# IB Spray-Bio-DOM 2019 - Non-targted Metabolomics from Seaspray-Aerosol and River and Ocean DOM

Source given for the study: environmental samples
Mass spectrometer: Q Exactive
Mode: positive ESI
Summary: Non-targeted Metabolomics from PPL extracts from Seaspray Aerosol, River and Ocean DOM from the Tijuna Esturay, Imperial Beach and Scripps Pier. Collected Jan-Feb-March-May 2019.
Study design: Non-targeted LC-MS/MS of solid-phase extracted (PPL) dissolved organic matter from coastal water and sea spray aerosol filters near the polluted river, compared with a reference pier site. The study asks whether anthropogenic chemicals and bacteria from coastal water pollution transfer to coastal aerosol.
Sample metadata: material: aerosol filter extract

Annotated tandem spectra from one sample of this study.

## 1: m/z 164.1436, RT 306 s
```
164.1435; 100 "C11H18N+ precursor"
149.0598; 1
146.0691; 1
122.0965; 14 "C8H12N+ (C3H6 lost)"
108.0809; 1
107.0729; 1
106.0652; 1
105.0700; 40 "C8H9+ (C3H9N lost)"
100.0242; 1
93.0574; 3
91.0543; 1
79.0545; 1
```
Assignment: C11H18N+; most likely C11H17N as [M+H]+. No structure assigned.
Possible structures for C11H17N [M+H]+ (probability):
  N-(2-phenylethyl)propan-2-amine, CC(C)NCCc1ccccc1 (21%)
  something else (79%)

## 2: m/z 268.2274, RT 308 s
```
268.2274; 100 "C16H30NO2+ precursor"
251.1279; 3
250.2173; 5 "C16H28NO+ (H2O lost)"
250.1804; 3
250.1484; 5
184.1336; 5 "C10H18NO2+ (C6H12 lost)"
170.1541; 37 "C10H20NO+ (C6H10O lost)"
166.1229; 8 "C10H16NO+"
149.0963; 8
142.1228; 3 "C8H16NO+"
125.0963; 6 "C8H13O+"
124.1124; 6 "C8H14N+"
121.1013; 3
109.0649; 6 "C7H9O+"
107.0857; 14 "C8H11+"
86.0602; 39 "C4H8NO+"
85.1014; 5 "C6H13+"
81.0701; 3 "C6H9+"
```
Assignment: Ion formula C16H30NO2+; adduct and structure open.

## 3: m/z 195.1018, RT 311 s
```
195.1015; 100 "C11H15O3+ precursor"
177.0909; 74 "C11H13O2+ (H2O lost)"
153.0909; 6 "C9H13O2+ (C2H2O lost)"
151.1117; 12
149.0961; 32 "C10H13O+ (CH2O2 lost)"
139.1118; 3
137.0597; 5
135.1166; 3
135.0804; 27 "C9H11O+ (C2H4O2 lost)"
131.0855; 4 "C10H11+ (CH2O2 + H2O lost)"
123.1167; 4
121.1011; 18
111.0440; 7 "C6H7O2+ (C5H8O lost)"
109.1012; 3
109.0648; 8 "C7H9O+ (C4H6O2 lost)"
107.0855; 13 "C8H11+ (C3H4O3 lost)"
93.0699; 6 "C7H9+"
81.0700; 3 "C6H9+"
```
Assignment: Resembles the [M+H]+ spectrum of Terrecyclic Acid (C=C1C(=O)CC2C3CCC(C(=O)O)C12CC3(C)C, m/z 249.1485); the precursor differs by -C4H6. So [M+H]+ of C11H14O3. The scaffold is a hypothesis.

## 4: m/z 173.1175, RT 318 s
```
173.1172; 7 "C9H17O3+ precursor"
155.1068; 16 "C9H15O2+ (H2O lost)"
150.0143; 5
143.1068; 3
141.0911; 25 "C8H13O2+ (CH4O lost)"
137.0962; 3
127.0755; 3
123.0805; 69
122.0194; 3
113.0962; 12 "C7H13O+ (C2H4O2 lost)"
109.1013; 38 "C8H13+ (CH2O2 + H2O lost)"
99.0805; 7 "C6H11O+ (C3H6O2 lost)"
97.0648; 4
95.0856; 100 "C7H11+ (C2H6O3 lost)"
93.0700; 5 "C7H9+ (C2H8O3 lost)"
85.0650; 2
83.0857; 4
81.0701; 9 "C6H9+ (C3H8O3 lost)"
```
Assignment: Ion formula C9H17O3+; adduct and structure open.

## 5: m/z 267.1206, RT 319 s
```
267.1207; 66 "C12H20NaO5+ precursor"
249.1487; 16
249.1119; 7
231.1382; 11
221.1178; 5
209.1174; 8 "C12H17O3+ (H3NaO2 lost)"
207.1379; 6
207.0995; 100 "C10H16NaO3+ (C2H4O2 lost)"
203.1433; 7
191.1067; 6 "C12H15O2+ (H5NaO3 lost)"
189.1275; 8
161.0962; 5 "C11H13O+"
149.0962; 6 "C10H13O+"
145.1013; 6 "C11H13+"
123.0805; 6
121.1013; 5
107.0856; 6 "C8H11+"
99.0442; 10 "C5H7O2+"
```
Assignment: Ion formula C12H20NaO5+; adduct and structure open. This ion alone may not settle the call.

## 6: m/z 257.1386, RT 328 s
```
257.1390; 20 "C13H21O5+ precursor"
239.1280; 64 "C13H19O4+ (H2O lost)"
221.1175; 50 "C13H17O3+ (2 H2O lost)"
211.1331; 100 "C12H19O3+ (CH2O2 lost)"
193.1225; 99 "C12H17O2+ (CH2O2 + H2O lost)"
181.1224; 15 "C11H17O2+ (C2H4O3 lost)"
179.1068; 6 "C11H15O2+ (C2H6O3 lost)"
175.1119; 20 "C12H15O+ (CH6O4 lost)"
165.1276; 36 "C11H17O+ (C2H4O4 lost)"
147.1169; 60 "C11H15+"
137.1325; 8 "C10H17+"
137.0598; 6 "C8H9O2+"
135.1169; 7 "C10H15+"
121.1013; 20
107.0856; 11 "C8H11+"
105.0700; 8 "C8H9+"
95.0856; 9 "C7H11+"
86.0602; 9
```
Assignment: Ion formula C13H21O5+; adduct and structure open.

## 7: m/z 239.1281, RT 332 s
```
239.1270; 53 "C13H19O4+ precursor"
221.1529; 26
221.1176; 61 "C13H17O3+ (H2O lost)"
211.1330; 35 "C12H19O3+ (CO lost)"
203.1068; 24 "C13H15O2+ (2 H2O lost)"
193.1225; 82 "C12H17O2+ (CH2O2 lost)"
179.1068; 100 "C11H15O2+ (C2H4O2 lost)"
175.1119; 45 "C12H15O+ (CH2O2 + H2O lost)"
165.1276; 44 "C11H17O+ (C2H2O3 lost)"
153.0548; 26
147.1169; 58 "C11H15+ (C2H4O4 lost)"
133.1013; 31
123.0805; 26
121.1013; 33
119.0856; 29 "C9H11+"
107.0856; 28 "C8H11+"
105.0700; 24 "C8H9+"
99.0442; 28
```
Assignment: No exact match. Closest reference: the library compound, CC(C(=O)O)=C1CCC2(C)CCC(=O)C(C)C2C1=O ([M+H]+ 265.1434), shifted by -26.0157 (-C2H2). Ion C13H19O4+, neutral C13H18O4. The scaffold is a hypothesis.

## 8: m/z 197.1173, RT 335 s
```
197.1193; 71 "C11H17O3+ precursor"
179.1068; 100 "C11H15O2+ (H2O lost)"
161.0963; 33 "C11H13O+ (2 H2O lost)"
151.1119; 71 "C10H15O+ (CH2O2 lost)"
137.0962; 77 "C9H13O+ (C2H4O2 lost)"
133.1013; 64
123.0805; 33
121.0649; 26 "C8H9O+ (C3H8O2 lost)"
119.0856; 36 "C9H11+ (C2H6O3 lost)"
109.1013; 44 "C8H13+ (C3H4O3 lost)"
109.0649; 29 "C7H9O+ (C4H8O2 lost)"
107.0856; 37 "C8H11+ (C3H6O3 lost)"
105.0700; 26 "C8H9+ (C3H8O3 lost)"
99.0441; 32 "C5H7O2+ (C6H10O lost)"
95.0856; 49 "C7H11+"
93.0700; 32 "C7H9+"
85.0650; 26 "C5H9O+"
81.0701; 32 "C6H9+"
```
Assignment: Level 3: related to the [M+H-H2O]+ ion of 5-(6-Methyl-6-hydroxyheptyl)furan-2(5H)-one, CC(C)(O)CCCCCC1C=CC(=O)O1, with +O -CH2 (+1.9793 Da). Ion formula C11H17O3+. Treat the relationship as a lead only.

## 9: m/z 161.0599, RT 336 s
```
161.0598; 100 "C10H9O2+ precursor"
143.0857; 1
143.0495; 1
133.1012; 2
133.0649; 26 "C9H9O+ (CO lost)"
128.0618; 1
123.0803; 1
119.0856; 5
117.0700; 2 "C9H9+ (CO2 lost)"
115.0543; 1
105.0700; 25 "C8H9+ (C2O2 lost)"
105.0337; 1
103.0542; 1 "C8H7+ (C2H2O2 lost)"
95.0492; 1
91.0543; 2 "C7H7+ (C3H2O2 lost)"
83.0494; 1
81.0700; 1
79.0545; 2 "C6H7+ (C4H2O2 lost)"
```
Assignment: Ion formula C10H9O2+; adduct and structure open.

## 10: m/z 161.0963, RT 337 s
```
161.0961; 100 "C11H13O+ precursor"
143.0856; 8 "C11H11+ (H2O lost)"
143.0493; 3
133.1012; 10
133.0649; 83 "C9H9O+ (C2H4 lost)"
128.0620; 2
123.0805; 2
119.0856; 21 "C9H11+ (C2H2O lost)"
117.0698; 5 "C9H9+ (C2H4O lost)"
115.0543; 4 "C9H7+ (C2H6O lost)"
105.0700; 86 "C8H9+ (C3H4O lost)"
105.0337; 2
103.0544; 3
95.0492; 2
91.0543; 5 "C7H7+ (C4H6O lost)"
83.0493; 2
81.0701; 3
79.0544; 6 "C6H7+ (C5H6O lost)"
```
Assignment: Ion formula C11H13O+; adduct and structure open. Co-elutes with 8, which gives this ion as a fragment: possibly formed in the source.

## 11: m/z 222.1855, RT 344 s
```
222.1854; 100 "C14H24NO+ precursor"
204.1748; 10 "C14H22N+ (H2O lost)"
177.1639; 7 "C13H21+ (CH3NO lost)"
165.1275; 15 "C11H17O+ (C3H7N lost)"
163.1118; 2 "C11H15O+ (C3H9N lost)"
147.1169; 5 "C11H15+ (C3H9NO lost)"
138.1278; 8 "C9H16N+ (C5H8O lost)"
137.1326; 3 "C10H17+ (C4H7NO lost)"
126.1278; 6 "C8H16N+ (C6H8O lost)"
121.1012; 7
109.0649; 9 "C7H9O+"
107.0856; 10 "C8H11+"
105.0700; 3 "C8H9+"
98.0601; 4 "C5H8NO+"
97.0649; 5 "C6H9O+"
95.0856; 3 "C7H11+"
93.0700; 4 "C7H9+"
81.0701; 7 "C6H9+"
```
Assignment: C14H24NO+; most likely C14H23NO as [M+H]+. No structure assigned.

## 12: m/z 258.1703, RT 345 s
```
241.1436; 56 "C13H21O4+ (NH3 lost)"
235.0923; 6
223.1331; 77 "C13H19O3+ (H2O + NH3 lost)"
205.1225; 66 "C13H17O2+ (2 H2O + NH3 lost)"
195.1381; 28 "C12H19O2+ (CH5NO2 lost)"
177.1275; 100 "C12H17O+ (CH7NO3 lost)"
163.0754; 6 "C10H11O2+ (C3H13NO2 lost)"
161.1326; 7 "C12H17+ (CH7NO4 lost)"
159.1169; 25 "C12H15+ (CH9NO4 lost)"
149.1326; 33 "C11H17+"
135.1169; 10 "C10H15+"
133.1012; 5
121.1012; 7
119.0856; 35 "C9H11+"
111.0805; 5 "C7H11O+"
107.0856; 14 "C8H11+"
95.0856; 5 "C7H11+"
93.0699; 6 "C7H9+"
```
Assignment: C13H24NO4+; most likely C13H20O4 as [M+NH4]+. No structure assigned.

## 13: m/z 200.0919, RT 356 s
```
155.1432; 2
154.0990; 4
121.0649; 1
111.0805; 100 "C7H11O+ (C2H3NO3 lost)"
111.0442; 3
109.0649; 1
108.0942; 1
97.0649; 1
96.0571; 12
95.0856; 1
95.0492; 1
93.0700; 5 "C7H9+"
84.0572; 12
83.0494; 2
81.0337; 5 "C5H5O+"
```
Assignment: Ion formula C9H14NO4+; adduct and structure open.

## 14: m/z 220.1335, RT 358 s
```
220.1326; 31 "C13H18NO2+ precursor"
202.1228; 100 "C13H16NO+ (H2O lost)"
174.0909; 2
160.0756; 4
147.0807; 2
145.0649; 16 "C10H9O+ (C3H9NO lost)"
136.0870; 1
117.0700; 2
```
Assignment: C13H18NO2+; most likely C13H17NO2 as [M+H]+. No structure assigned.

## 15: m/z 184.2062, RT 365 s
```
184.2061; 100 "C12H26N+ precursor"
166.0952; 4
148.0840; 1
138.0997; 4
126.0630; 3
125.0599; 2
124.0839; 3
123.0804; 1
120.0889; 1
110.1045; 1
102.1278; 48 "C6H16N+ (C6H10 lost)"
98.0681; 1
97.0650; 1
96.0889; 2
95.0856; 1
94.0733; 1
85.1013; 4 "C6H13+ (C6H13N lost)"
83.0857; 15 "C6H11+"
```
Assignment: C12H26N+; most likely C12H25N as [M+H]+. No structure assigned. Class: Organonitrogen compounds.

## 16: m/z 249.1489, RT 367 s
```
249.1476; 100 "C15H21O3+ precursor"
231.1385; 51 "C15H19O2+ (H2O lost)"
231.1021; 22
203.1433; 34 "C14H19O+ (CH2O2 lost)"
191.1067; 20 "C12H15O2+ (C3H6O lost)"
189.1275; 36 "C13H17O+ (C2H4O2 lost)"
185.1326; 19 "C14H17+ (CH2O2 + H2O lost)"
175.1120; 22 "C12H15O+ (C3H6O2 lost)"
165.0661; 30
161.1326; 20 "C12H17+ (C3H4O3 lost)"
161.0964; 18 "C11H13O+ (C4H8O2 lost)"
145.1013; 27 "C11H13+"
133.1013; 23
131.0856; 18 "C10H11+"
119.0857; 19 "C9H11+"
107.0856; 20 "C8H11+"
105.0700; 23 "C8H9+"
95.0492; 21
```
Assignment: Formula C15H20O3, ion [M+H]+. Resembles parthenolide (C=C1C(=O)OC2C1CCC(C)=CCCC1(C)OC21) but not peak for peak; possibly an isomer. (Prenol lipids)

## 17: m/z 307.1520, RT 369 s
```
307.1522; 100 "C15H24NaO5+ precursor"
289.1800; 3
289.1425; 4
263.1621; 30 "C14H24NaO3+ (CO2 lost)"
261.1490; 2
261.1008; 2
243.0887; 2
209.1165; 2 "C12H17O3+ (C3H7NaO2 lost)"
123.0806; 2
119.0858; 2 "C9H11+"
109.1013; 2 "C8H13+"
109.0649; 2 "C7H9O+"
107.0856; 3 "C8H11+"
101.0599; 25 "C5H9O2+"
99.0442; 3 "C5H7O2+"
95.0857; 3 "C7H11+"
93.0701; 2 "C7H9+"
81.0702; 2 "C6H9+"
```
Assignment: C15H24NaO5+; most likely C15H24O5 as [M+Na]+. No structure assigned.

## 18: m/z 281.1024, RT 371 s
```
281.1024; 100 "C14H17O6+ precursor"
263.1641; 5
263.1278; 10
263.0918; 27 "C14H15O5+ (H2O lost)"
245.1540; 5
245.1176; 6
245.0811; 5 "C14H13O4+ (2 H2O lost)"
221.1156; 5
221.0812; 15 "C12H13O4+ (C2H4O2 lost)"
217.1227; 5
211.0603; 16 "C10H11O5+ (C4H6O lost)"
203.1068; 5 "C13H15O2+ (CH2O4 lost)"
203.0704; 11 "C12H11O3+ (C2H6O3 lost)"
193.0858; 5 "C11H13O3+ (C3H4O3 lost)"
193.0498; 74 "C10H9O4+ (C4H8O2 lost)"
179.0703; 5 "C10H11O3+"
107.0856; 4 "C8H11+"
99.0442; 6 "C5H7O2+"
```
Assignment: Ion formula C14H17O6+; adduct and structure open.

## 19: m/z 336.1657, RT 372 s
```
201.1121; 2
183.1017; 100 "C10H15O3+"
182.0939; 1
181.0861; 1
165.0912; 16 "C10H13O2+"
155.1067; 5 "C9H15O2+"
147.0804; 2
139.0755; 5 "C8H11O2+"
123.0805; 17
121.1012; 1
119.0857; 2
101.0598; 2
99.0441; 28 "C5H7O2+"
97.0649; 2
95.0856; 2
83.0493; 2
```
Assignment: Best ion formula, uncertain: C14H26NO8+.

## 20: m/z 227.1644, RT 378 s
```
209.1535; 15 "C13H21O2+ (H2O lost)"
209.1176; 13
191.1431; 23 "C13H19O+ (2 H2O lost)"
173.1326; 38 "C13H17+ (3 H2O lost)"
147.1169; 20 "C11H15+ (C2H8O3 lost)"
145.1013; 16
133.1012; 34
131.0856; 23 "C10H11+ (C3H12O3 lost)"
121.1012; 64
119.0856; 21 "C9H11+"
109.1013; 67 "C8H13+"
107.0856; 21 "C8H11+"
105.0700; 21 "C8H9+"
101.0598; 97 "C5H9O2+"
95.0856; 13 "C7H11+"
93.0700; 19 "C7H9+"
83.0493; 100 "C5H7O+"
81.0701; 19 "C6H9+"
```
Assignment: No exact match. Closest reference: 7-methylidene-10-oxo-4-propan-2-ylundec-5-enoic acid, C=C(C=CC(CCC(=O)O)C(C)C)CCC(C)=O ([M+H]+ 253.1798), shifted by -26.0157 (-C2H2). Likely C13H22O3, observed as [M+H]+. Probably C2H2 fewer; the site is not known. The scaffold is a hypothesis.

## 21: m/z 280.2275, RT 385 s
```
280.2273; 44 "C17H30NO2+ precursor"
248.2012; 100 "C16H26NO+ (CH4O lost)"
231.1745; 1
230.1908; 12 "C16H24N+ (CH6O2 lost)"
205.1588; 1
191.1432; 8 "C13H19O+ (C4H11NO lost)"
177.1276; 8 "C12H17O+"
173.1324; 1
139.1119; 2
122.0965; 12 "C8H12N+"
110.0966; 24 "C7H12N+"
108.0808; 1
107.0856; 1
101.0599; 6 "C5H9O2+"
87.0443; 1
```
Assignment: C17H30NO2+; most likely C17H29NO2 as [M+H]+. No structure assigned.

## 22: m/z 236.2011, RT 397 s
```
236.2010; 100 "C15H26NO+ precursor"
204.1749; 42 "C14H22N+ (CH4O lost)"
187.1482; 5 "C14H19+ (CH7NO lost)"
179.1431; 26 "C12H19O+ (C3H7N lost)"
162.1277; 11 "C11H16N+ (C4H10O lost)"
149.0963; 5 "C10H13O+ (C5H13N lost)"
148.1116; 5 "C10H14N+ (C5H12O lost)"
147.1169; 9 "C11H15+ (C4H11NO lost)"
138.1278; 8 "C9H16N+ (C6H10O lost)"
123.0805; 8
121.1012; 5
119.0856; 6 "C9H11+"
112.0758; 5 "C6H10NO+"
111.0805; 29 "C7H11O+"
107.0856; 8 "C8H11+"
100.0758; 6 "C5H10NO+"
93.0700; 5 "C7H9+"
81.0701; 5 "C6H9+"
```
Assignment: Ion formula C15H26NO+; adduct and structure open.

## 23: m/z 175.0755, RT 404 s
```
175.0755; 100 "C11H11O2+ precursor"
157.1013; 2
157.0651; 1 "C11H9O+ (H2O lost)"
152.0594; 1
147.1169; 1
147.0806; 8 "C10H11O+ (CO lost)"
147.0444; 1 "C9H7O2+ (C2H4 lost)"
133.1013; 3
133.0647; 1 "C9H9O+ (C2H2O lost)"
133.0285; 10 "C8H5O2+ (C3H6 lost)"
131.0857; 2 "C10H11+ (CO2 lost)"
129.0699; 6 "C10H9+ (CH2O2 lost)"
119.0857; 16 "C9H11+ (C2O2 lost)"
119.0491; 1 "C8H7O+ (C3H4O lost)"
117.0699; 2 "C9H9+ (C2H2O2 lost)"
105.0700; 3 "C8H9+ (C3H2O2 lost)"
93.0699; 1 "C7H9+ (C4H2O2 lost)"
91.0543; 6 "C7H7+ (C4H4O2 lost)"
```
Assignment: Ion formula C11H11O2+; adduct and structure open.

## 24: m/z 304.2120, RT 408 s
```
235.1696; 25
217.1590; 64
199.1483; 49
191.0816; 14
177.1276; 24 "C12H17O+"
159.1170; 100 "C12H15+"
157.1014; 25 "C12H13+"
147.1169; 17 "C11H15+"
143.0857; 19 "C11H11+"
135.1169; 19 "C10H15+"
121.1013; 16
119.0857; 20 "C9H11+"
109.1013; 13 "C8H13+"
107.0856; 23 "C8H11+"
105.0700; 14 "C8H9+"
99.0441; 15 "C5H7O2+"
95.0856; 13 "C7H11+"
93.0700; 19 "C7H9+"
```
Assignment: Ion formula C15H30NO5+; adduct and structure open. This ion alone may not settle the call.

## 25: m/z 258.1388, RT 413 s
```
258.1391; 100 "C10H20N5OS+ precursor"
241.1437; 10
240.1281; 31 "C10H18N5S+ (H2O lost)"
223.1334; 13
205.1227; 8
202.0759; 74 "C6H12N5OS+ (C4H8 lost)"
195.1379; 11
185.0494; 7 "C6H9N4OS+ (C4H11N lost)"
184.0654; 74 "C6H10N5S+ (C4H10O lost)"
177.1277; 7
156.0883; 68 "C5H10N5O+"
132.0229; 6 "C3H6N3OS+"
125.0964; 6
114.0665; 19 "C4H8N3O+"
111.0805; 9
107.0857; 7
99.0442; 9
86.0351; 22
```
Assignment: Tentative: Terbutrynesulfoxide (C10H19N5OS, [M+H]+), CS(=O)c1nc(NCC)nc(NC(C)(C)C)n1, or a close isomer.

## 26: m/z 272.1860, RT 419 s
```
237.1488; 21 "C14H21O3+ (H2O + NH3 lost)"
219.1382; 29 "C14H19O2+ (2 H2O + NH3 lost)"
201.1274; 8 "C14H17O+ (H9NO3 lost)"
183.1169; 7 "C14H15+ (H11NO4 lost)"
179.1067; 6 "C11H15O2+ (C3H11NO2 lost)"
177.1274; 4 "C12H17O+ (C2H9NO3 lost)"
177.0912; 4 "C11H13O2+ (C3H13NO2 lost)"
161.0962; 5 "C11H13O+"
159.1170; 16 "C12H15+"
157.1013; 5 "C12H13+"
133.1013; 4
129.0547; 8 "C6H9O3+"
121.1012; 21
119.0856; 10 "C9H11+"
111.0441; 100 "C6H7O2+"
99.0441; 4 "C5H7O2+"
83.0493; 6 "C5H7O+"
81.0701; 6 "C6H9+"
```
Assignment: Ion formula C14H26NO4+; adduct and structure open.

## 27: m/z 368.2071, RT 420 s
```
229.1226; 10
211.1119; 4
201.1275; 8 "C14H17O+"
183.1170; 18 "C14H15+"
173.1326; 4
168.0934; 3
159.1018; 2
157.1013; 3
155.0857; 4
145.1014; 2
143.0857; 5 "C11H11+"
131.0855; 3
131.0705; 3
129.0699; 2
117.0911; 5 "C6H13O2+"
117.0699; 2
105.0700; 3
101.0598; 100 "C5H9O2+"
```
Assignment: C19H30NO6+; most likely C19H26O6 as [M+NH4]+. No structure assigned. Class: Prenol lipids.
Possible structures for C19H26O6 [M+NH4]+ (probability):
  Arctiopikrin, C=C1C(=O)OC2C=C(CO)CCC=C(C)CC(OC(=O)C(C)CO)C12 (33%)
  C=C(C)C(=O)OC1CC(CO)=CCCC(CO)CC2OC(=O)C(=C)C12 (15%)
  C=C(C)C(=O)OC1C(CO)CCCC=C(CO)CC2OC(=O)C(=C)C21 (10%)
  C=C(C)C(=O)OC1C(C(C)CCCO)=C(CO)CC2OC(=O)C(=C)C21 (5%)
  something else (37%)

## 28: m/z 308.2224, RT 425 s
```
308.2224; 100 "C18H30NO3+ precursor"
290.2118; 14 "C18H28NO2+ (H2O lost)"
290.1797; 1
262.2169; 4 "C17H28NO+ (CH2O2 lost)"
224.1284; 17 "C12H18NO3+ (C6H12 lost)"
219.1750; 4 "C15H23O+ (C3H7NO2 lost)"
206.1179; 2 "C12H16NO2+"
178.0865; 2 "C10H12NO2+"
175.1483; 4 "C13H19+"
158.0815; 2 "C7H12NO3+"
133.1012; 2
121.1012; 1
109.1013; 3 "C8H13+"
107.0856; 2 "C8H11+"
95.0856; 2 "C7H11+"
86.0603; 2 "C4H8NO+"
83.0492; 2 "C5H7O+"
81.0701; 3 "C6H9+"
```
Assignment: Ion formula C18H30NO3+; adduct and structure open.

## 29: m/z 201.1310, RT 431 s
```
201.1307; 100 "C11H21OS+ precursor"
183.0443; 3
151.1482; 7 "C11H19+ (H2OS lost)"
147.1169; 4 "C11H15+ (H6OS lost)"
145.1013; 3
125.1325; 6 "C9H17+ (C2H4OS lost)"
123.0805; 4
121.1013; 5
119.0856; 4 "C9H11+ (C2H10OS lost)"
109.1012; 7 "C8H13+ (C3H8OS lost)"
107.0856; 4 "C8H11+ (C3H10OS lost)"
105.0699; 3 "C8H9+ (C3H12OS lost)"
95.0856; 21 "C7H11+"
93.0700; 4 "C7H9+"
91.0213; 3 "C3H7OS+"
83.0857; 4 "C6H11+"
81.0701; 9 "C6H9+"
77.0058; 13 "C2H5OS+"
```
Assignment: Ion formula C11H21OS+; adduct and structure open.
